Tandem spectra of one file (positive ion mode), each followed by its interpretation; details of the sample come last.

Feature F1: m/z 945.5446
217.1340 (14) [C13H17N2O+]  229.1551 (100) [C11H21N2O3+]  245.1290 (8) [C14H17N2O2+]  376.2241 (6)  473.2756 (47)
Assignment: Ion formula C50H73N8O10+; adduct and structure open. (p = 0.95). It comes off at 4.7 min.
Possible structures for C25H36N4O5 [2M+H]+ (probability): CCC(C)C(NC(=O)C1CCCN1C(=O)C(Cc1ccccc1)NC(=O)C1CCCN1)C(=O)O (in silico) (10%) | CC(C)CC(NC(=O)C1CCCN1C(=O)C(Cc1ccccc1)NC(=O)C1CCCN1)C(=O)O (in silico) (8%) | something else (82%)

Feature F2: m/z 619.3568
86.0965 (18) [C5H12N+]  110.0714 (47) [C5H8N3+]  116.0707 (27) [C5H10NO2+]  153.0773 (66) [C6H9N4O+]  181.0723 (95) [C7H9N4O2+]  183.1496 (66) [C10H19N2O+]  211.1445 (56) [C11H19N2O2+]  217.1341 (7) [C13H17N2O+]  223.1560 (23) [C11H19N4O+]  229.1552 (11) [C11H21N2O3+]  244.1297 (14)  249.1351 (26) [C12H17N4O2+]  251.1508 (32) [C12H19N4O2+]  294.1569 (100) [C13H20N5O3+]  326.2080 (33)  341.1825 (20)  346.1882 (8) [C17H24N5O3+]  439.2925 (8)  461.2872 (7) [C23H37N6O4+]  487.2658 (7) [C24H35N6O5+]  504.2925 (14) [C24H38N7O5+]  619.3538 (7) [C29H47N8O7+ precursor]
Assignment: C29H47N8O7+; most likely C29H46N8O7 as [M+H]+. No structure assigned. (p = 0.97). It comes off at 4.7 min.

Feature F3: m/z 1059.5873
120.0808 (4) [C8H10N+]  127.0867 (12) [C6H11N2O+]  155.0816 (8) [C7H11N2O2+]  229.1551 (100) [C11H21N2O3+]  284.1400 (3)  302.1507 (8) [C16H20N3O3+]  376.2241 (9)  530.2967 (34)
Assignment: Ion formula C54H79N10O12+; adduct and structure open. (p = 0.96). It comes off at 4.8 min.
Possible structures for C27H39N5O6 [2M+H]+ (probability): CCC(C)C(NC(=O)C1CCCN1C(=O)C(Cc1ccccc1)NC(=O)C1CCCN1C(=O)CN)C(=O)O (30%) | CC(C)CC(NC(=O)C1CCCN1C(=O)C(Cc1ccccc1)NC(=O)C1CCCN1C(=O)CN)C(=O)O (21%) | something else (49%)

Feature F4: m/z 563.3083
86.0965 (6) [C5H12N+]  116.0708 (11) [C5H10NO2+]  120.0810 (14) [C8H10N+]  176.0747 (5)  183.1499 (30) [C10H19N2O+]  208.0977 (72) [C11H14NO3+]  210.1247 (26) [C10H16N3O2+]  211.1452 (17) [C11H19N2O2+]  217.1346 (10) [C13H17N2O+]  218.1374 (4)  229.1558 (100) [C11H21N2O3+]  230.1589 (4)  238.1199 (14) [C13H18O4+•]  239.1150 (11)  240.1178 (6)  245.1300 (4)  307.1677 (21) [C19H21N3O+•]  326.2093 (10)  335.1719 (9) [C16H23N4O4+]  352.1997 (5)  353.2030 (9)  448.2591 (5) [C27H34N3O3+]
Assignment: C28H43N4O8+; most likely C28H42N4O8 as [M+H]+. No structure assigned. (p = 0.97). It comes off at 4.8 min.

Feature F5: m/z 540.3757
72.0807 (24) [C4H10N+]  86.0963 (100) [C5H12N+]  98.0600 (8) [C5H8NO+]  169.1337 (82) [C9H17N2O+]  183.1494 (88) [C10H19N2O+]  185.1650 (17) [C10H21N2O+]  197.1286 (84) [C10H17N2O2+]  199.1806 (27) [C11H23N2O+]  211.1444 (99) [C11H19N2O2+]  213.1602 (14) [C11H21N2O2+]  215.1392 (8) [C10H19N2O3+]  227.1758 (11) [C12H23N2O2+]  229.1552 (48) [C11H21N2O3+]  230.1140 (14) [C9H16N3O4+]  231.1707 (30) [C11H23N2O3+]  292.2026 (7) [C16H26N3O2+]  310.2131 (80) [C16H28N3O3+]  324.2287 (44) [C17H30N3O3+]  395.3028 (31) [C21H39N4O3+]  423.2973 (40) [C22H39N4O4+]  441.3077 (22) [C22H41N4O5+ (loss of C5H9NO)]  540.3755 (26) [C27H50N5O6+ precursor]
Assignment: C27H50N5O6+; most likely C27H49N5O6 as [M+H]+. No structure assigned. (p = 0.96). It comes off at 4.8 min.

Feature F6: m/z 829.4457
120.0807 (5) [C8H10N+]  141.1022 (5) [C7H13N2O+]  143.1179 (9) [C7H15N2O+]  169.0973 (6) [C8H13N2O2+]  171.1129 (5) [C8H15N2O2+]  199.1079 (20) [C9H15N2O3+]  217.1339 (26) [C13H17N2O+]  227.1030 (40) [C10H15N2O4+]  229.1186 (13) [C10H17N2O4+]  245.1288 (12) [C14H17N2O2+]  296.1612 (6)  316.1661 (7) [C17H22N3O3+]  326.1715 (5)  339.2030 (5)  344.1821 (100)  458.2766 (6)  471.2238 (5)  486.2711 (9)  491.2496 (7)  588.3027 (48) [C29H42N5O8+]  659.3399 (11) [C32H47N6O9+]  829.4435 (6) [C40H61N8O11+ precursor]
Assignment: C40H61N8O11+; most likely C40H60N8O11 as [M+H]+. No structure assigned. (p = 0.94). It comes off at 4.8 min.

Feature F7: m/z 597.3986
86.0964 (100) [C5H12N+]  98.0600 (7) [C5H8NO+]  169.1337 (77) [C9H17N2O+]  171.1130 (12) [C8H15N2O2+]  175.1081 (9) [C7H15N2O3+]  183.1495 (79) [C10H19N2O+]  197.1287 (91) [C10H17N2O2+]  199.1807 (21) [C11H23N2O+]  211.1444 (85) [C11H19N2O2+]  227.1758 (9) [C12H23N2O2+]  270.1814 (5) [C13H24N3O3+]  288.1923 (20) [C13H26N3O4+]  292.2028 (10) [C16H26N3O2+]  310.2130 (99) [C16H28N3O3+]  324.2285 (41) [C17H30N3O3+]  369.2501 (5) [C18H33N4O4+]  381.2501 (9) [C19H33N4O4+]  395.3025 (34) [C21H39N4O3+]  423.2972 (44) [C22H39N4O4+]  480.3179 (9) [C24H42N5O5+]  498.3278 (21) [C24H44N5O6+ (loss of C5H9NO)]  597.3921 (37) [C29H53N6O7+ precursor]
Assignment: C29H53N6O7+; most likely C29H52N6O7 as [M+H]+. No structure assigned. Likely class: Polypeptides. (p = 0.99). It comes off at 4.8 min.

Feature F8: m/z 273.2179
57.0699 (23) [C4H9+ from *CCCC]  84.0807 (100) [C5H10N+]  129.1024 (40) [C6H13N2O+]  130.0864 (34) [C6H12NO2+ from *C(CCCCN)C(=O)O]  147.1131 (11) [C6H15N2O2+ from *NC(CCCCN)C(=O)O]
Assignment: C14H28N2O3, seen as [M+H]+. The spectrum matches Lys-C8:0, CCCCCCCC(=O)NC(CCCCN)C(=O)O (MSI level 2). Stereochemistry is not determined. It comes off at 4.9 min.

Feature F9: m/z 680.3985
84.0443 (24) [C4H6NO+]  101.0709 (24) [C4H9N2O+]  115.0865 (19) [C5H11N2O+]  127.0865 (22) [C6H11N2O+]  155.0816 (22) [C7H11N2O2+]  169.1338 (40) [C9H17N2O+]  197.1288 (29) [C10H17N2O2+]  198.1239 (17) [C9H16N3O2+]  215.1395 (42) [C10H19N2O3+]  226.1192 (100) [C10H16N3O3+]  226.1557 (16) [C11H20N3O2+]  254.1505 (30) [C12H20N3O3+]  325.1868 (19)  325.2250 (23)  339.2032 (49)  353.2194 (22) [C17H29N4O4+]  367.2353 (17) [C18H31N4O4+]  438.3079 (30)  466.3034 (60)  468.2462 (49) [C21H34N5O7+]  567.3149 (40) [C26H43N6O8+]  581.3307 (17) [C27H45N6O8+ (loss of C5H9NO)]
Assignment: C32H54N7O9+; most likely C32H53N7O9 as [M+H]+. No structure assigned. (p = 0.99). It comes off at 4.9 min.

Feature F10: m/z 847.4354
120.0807 (15) [C8H10N+]  127.0865 (11) [C6H11N2O+]  136.0757 (15) [C8H10NO+]  155.0815 (24) [C7H11N2O2+]  183.1493 (32) [C10H19N2O+]  211.1442 (12) [C11H19N2O2+]  217.1338 (11) [C13H17N2O+]  233.1288 (22) [C13H17N2O2+]  240.1710 (7) [C12H22N3O2+]  245.1288 (8) [C14H17N2O2+]  252.1346 (9) [C12H18N3O3+]  261.1235 (15) [C14H17N2O3+]  268.1660 (8) [C13H22N3O3+]  286.1767 (39)  337.2236 (33)  343.1976 (18)  365.2183 (21)  390.1820 (9)  408.1921 (7)  440.2505 (100)  587.3181 (18)  847.4312 (89) [C43H59N8O10+ precursor]
Assignment: C43H59N8O10+; most likely C43H58N8O10 as [M+H]+. No structure assigned. (p = 0.92). It comes off at 4.9 min.

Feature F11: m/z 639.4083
86.0962 (26) [C5H12N+]  98.0599 (3)  183.1492 (100) [C10H19N2O+]  211.1442 (76) [C11H19N2O2+]  219.1344 (8) [C9H19N2O4+]  226.1188 (3)  229.1549 (3)  298.1768 (9) [C14H24N3O4+]  306.2182 (8) [C17H28N3O2+]  316.1871 (86) [C14H26N3O5+]  324.2285 (16) [C17H30N3O3+]  421.2816 (6)  429.2715 (8) [C20H37N4O6+]  526.3231 (4)  534.3646 (4)  639.4073 (23) [C31H55N6O8+ precursor]
Assignment: C31H55N6O8+; most likely C31H54N6O8 as [M+H]+. No structure assigned. (p = 0.99). It comes off at 4.9 min.

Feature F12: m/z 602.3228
98.0601 (10) [C5H8NO+]  136.0871 (24) [C7H10N3+]  153.1024 (8) [C8H13N2O+]  157.0973 (11) [C7H13N2O2+]  164.0821 (21) [C8H10N3O+]  171.1131 (16) [C8H15N2O2+]  181.0974 (43) [C9H13N2O2+]  183.1496 (14) [C10H19N2O+]  199.1080 (21) [C9H15N2O3+]  211.1444 (12) [C11H19N2O2+]  215.1395 (34) [C10H19N2O3+]  225.1239 (37) [C11H17N2O3+]  229.1552 (100) [C11H21N2O3+]  243.1345 (46) [C11H19N2O4+]  249.1350 (9) [C12H17N4O2+]  249.1713 (9) [C13H21N4O+]  277.1664 (30) [C14H21N4O2+]  312.1385 (21)  330.1485 (12)  356.1642 (14) [C16H26N3O4S+]  360.1954 (16)  374.1754 (40) [C16H28N3O5S+]
Assignment: C27H48N5O8S+; most likely C27H47N5O8S as [M+H]+. No structure assigned. (p = 0.99). It comes off at 4.9 min.

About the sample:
Organism or sample type: Escherichia coli
Instrument: Orbitrap ID-X
Medium: LB
Extract: XAD resin
Method: Orbitrap ID-X LC-MS/MS
Data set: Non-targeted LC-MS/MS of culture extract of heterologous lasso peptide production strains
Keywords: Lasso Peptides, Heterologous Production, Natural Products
